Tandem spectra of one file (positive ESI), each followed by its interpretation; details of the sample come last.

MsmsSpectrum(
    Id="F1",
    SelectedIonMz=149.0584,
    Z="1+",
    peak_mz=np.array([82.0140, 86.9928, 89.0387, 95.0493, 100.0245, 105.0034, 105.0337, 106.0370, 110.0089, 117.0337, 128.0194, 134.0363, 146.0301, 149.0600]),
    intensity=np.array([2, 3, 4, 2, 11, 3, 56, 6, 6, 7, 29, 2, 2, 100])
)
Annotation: Unassigned. Eluted at 3.2 min.

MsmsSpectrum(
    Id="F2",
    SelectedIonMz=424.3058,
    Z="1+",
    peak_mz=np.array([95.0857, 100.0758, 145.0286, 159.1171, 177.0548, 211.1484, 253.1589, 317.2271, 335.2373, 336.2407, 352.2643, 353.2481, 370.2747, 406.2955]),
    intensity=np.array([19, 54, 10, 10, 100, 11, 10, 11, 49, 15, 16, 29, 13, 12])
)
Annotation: Ion formula C24H42NO5+; adduct and structure open. Eluted at 3.1 min.
Possible structures (probability): 7-Ketodeoxycholic acid, CC(CCC(=O)O)C1CCC2C3C(=O)CC4CC(O)CCC4(C)C3CC(O)C12C as [M+NH4]+: 0.07; CC(CCC(N)=O)C1CCC2C3C(O)C(O)C4CC(O)CCC4(C)C3CC(O)C12C as [M+H]+ (in silico): 0.06; CC(CCC(=O)O)C1CCC2C3C(CC(O)C12C)C1(C)CCC(O)CC1CC3(N)O as [M+H]+: 0.04; none of these: 0.83

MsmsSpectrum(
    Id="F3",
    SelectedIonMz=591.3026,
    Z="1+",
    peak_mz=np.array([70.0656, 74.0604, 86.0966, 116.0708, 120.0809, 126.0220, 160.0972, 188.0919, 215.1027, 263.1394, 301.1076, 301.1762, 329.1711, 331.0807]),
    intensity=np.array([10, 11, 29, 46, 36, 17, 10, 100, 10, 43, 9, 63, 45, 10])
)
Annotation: Ion C29H43N4O9+, likely [M+H]+ of C29H42N4O9; structure open. Class: Carboxylic acids and derivatives. Eluted at 3.1 min.

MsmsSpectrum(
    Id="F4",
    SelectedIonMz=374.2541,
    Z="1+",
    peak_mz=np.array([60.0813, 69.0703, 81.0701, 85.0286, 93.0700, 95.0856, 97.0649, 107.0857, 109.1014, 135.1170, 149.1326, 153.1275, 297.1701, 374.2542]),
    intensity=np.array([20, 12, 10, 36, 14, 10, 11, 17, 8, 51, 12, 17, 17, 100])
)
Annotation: [M+H]+ of CAR 12:1;O2, C19H35NO6 (rule-based lipid annotation). Eluted at 3.2 min.

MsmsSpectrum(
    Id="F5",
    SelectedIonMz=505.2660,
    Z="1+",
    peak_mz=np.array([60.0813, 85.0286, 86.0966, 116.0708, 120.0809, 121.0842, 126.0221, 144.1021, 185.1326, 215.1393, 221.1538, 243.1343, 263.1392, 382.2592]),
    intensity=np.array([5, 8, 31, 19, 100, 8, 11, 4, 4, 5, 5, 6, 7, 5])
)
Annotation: Ion formula C25H37N4O7+; adduct and structure open. Class: Carboxylic acids and derivatives. Eluted at 3.1 min.

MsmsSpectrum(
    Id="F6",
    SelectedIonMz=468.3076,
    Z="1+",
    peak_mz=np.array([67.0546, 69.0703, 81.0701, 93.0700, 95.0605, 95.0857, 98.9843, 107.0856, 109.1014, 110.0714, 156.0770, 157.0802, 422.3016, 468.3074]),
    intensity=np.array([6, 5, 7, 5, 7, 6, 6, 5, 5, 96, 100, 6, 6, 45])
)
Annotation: Ion C24H42N3O6+, likely [M+H]+ of C24H41N3O6; structure open. Eluted at 3.2 min.

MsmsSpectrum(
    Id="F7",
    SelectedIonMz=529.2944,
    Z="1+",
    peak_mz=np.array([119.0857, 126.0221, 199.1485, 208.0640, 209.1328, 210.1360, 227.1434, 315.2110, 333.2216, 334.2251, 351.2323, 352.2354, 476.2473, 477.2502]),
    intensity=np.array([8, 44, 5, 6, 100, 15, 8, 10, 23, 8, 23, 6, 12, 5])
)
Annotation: Ion C26H45N2O7S+, likely [M+NH4]+ of C26H41NO7S; structure open. Class: Steroids and steroid derivatives. Eluted at 3.1 min.

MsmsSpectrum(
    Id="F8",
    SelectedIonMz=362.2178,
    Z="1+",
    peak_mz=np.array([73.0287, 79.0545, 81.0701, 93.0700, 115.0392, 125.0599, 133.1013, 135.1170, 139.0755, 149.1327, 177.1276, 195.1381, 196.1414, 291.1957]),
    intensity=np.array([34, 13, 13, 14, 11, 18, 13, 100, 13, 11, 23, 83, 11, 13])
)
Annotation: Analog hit: 2-[2-[(Z)-pent-2-enyl]-3-[3,4,5-trihydroxy-6-(hydroxymethyl)oxan-2-yl]oxycyclopentyl]acetic acid | CCC=CCC1C(CC(=O)O)CCC1OC1OC(CO)C(O)C(O)C1O | [M+NH4]+ | delta -30.0106 | -CH2O. 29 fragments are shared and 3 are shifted. Likely C17H28O7, observed as [M+NH4]+. The link is tentative. Eluted at 3.1 min.

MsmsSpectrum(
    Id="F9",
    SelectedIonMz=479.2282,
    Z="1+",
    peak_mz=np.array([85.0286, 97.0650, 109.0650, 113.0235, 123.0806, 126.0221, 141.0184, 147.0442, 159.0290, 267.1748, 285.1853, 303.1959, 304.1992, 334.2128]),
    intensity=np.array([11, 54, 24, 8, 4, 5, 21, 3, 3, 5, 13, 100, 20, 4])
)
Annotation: Ion C25H35O9+, likely [M+H]+ of C25H34O9; structure open. Eluted at 3.1 min.
Possible structures for C25H34O9 [M+H]+ (probability): 4-Hadg, CC12CCC3C(CCC4=C(OC5OC(C(=O)O)C(O)C(O)C5O)C(=O)CCC43C)C1CCC2=O: 0.07; CC12CCC(=O)C=C1CCC1C2CCC2(C)C(OC3OC(C(=O)O)C(O)C(O)C3O)C(=O)CC12 (in silico): 0.03; none of these: 0.90

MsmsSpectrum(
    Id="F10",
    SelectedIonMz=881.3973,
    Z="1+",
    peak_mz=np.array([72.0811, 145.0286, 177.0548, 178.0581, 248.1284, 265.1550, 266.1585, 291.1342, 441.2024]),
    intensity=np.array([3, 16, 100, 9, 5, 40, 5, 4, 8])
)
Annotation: Ion formula C48H57N4O12+; adduct and structure open. Class: Cinnamic acids and derivatives. Eluted at 3.2 min.
Possible structures for C24H28N2O6 [2M+H]+ (probability): Diferuloyl putrescine, COc1cc(C=CC(=O)NCCCCNC(=O)C=Cc2ccc(O)c(OC)c2)ccc1O: 0.30; none of these: 0.70

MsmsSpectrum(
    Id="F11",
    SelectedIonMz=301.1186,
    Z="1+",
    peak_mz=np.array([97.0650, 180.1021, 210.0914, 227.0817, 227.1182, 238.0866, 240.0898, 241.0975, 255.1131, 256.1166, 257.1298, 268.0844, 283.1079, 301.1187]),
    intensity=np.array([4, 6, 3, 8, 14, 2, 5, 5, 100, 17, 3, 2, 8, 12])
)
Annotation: Ion formula C16H17N2O4+; adduct and structure open. Eluted at 3.0 min.

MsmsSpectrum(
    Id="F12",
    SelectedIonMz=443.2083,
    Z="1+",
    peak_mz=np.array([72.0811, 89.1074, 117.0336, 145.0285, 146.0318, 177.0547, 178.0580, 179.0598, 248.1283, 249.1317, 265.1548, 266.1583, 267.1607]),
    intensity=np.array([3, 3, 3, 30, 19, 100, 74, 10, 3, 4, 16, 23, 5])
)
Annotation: No annotation. Eluted at 3.2 min.

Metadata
Organism or sample type: Mus musculus
Mass spectrometer: Q Exactive
Study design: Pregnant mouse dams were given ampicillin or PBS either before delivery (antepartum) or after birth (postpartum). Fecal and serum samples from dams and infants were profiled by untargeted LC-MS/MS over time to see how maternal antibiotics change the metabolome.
Method: C18 positive mode DDA Q Exactive
Material: feces
Data set: Maternal Infant Mouse Antibiotics
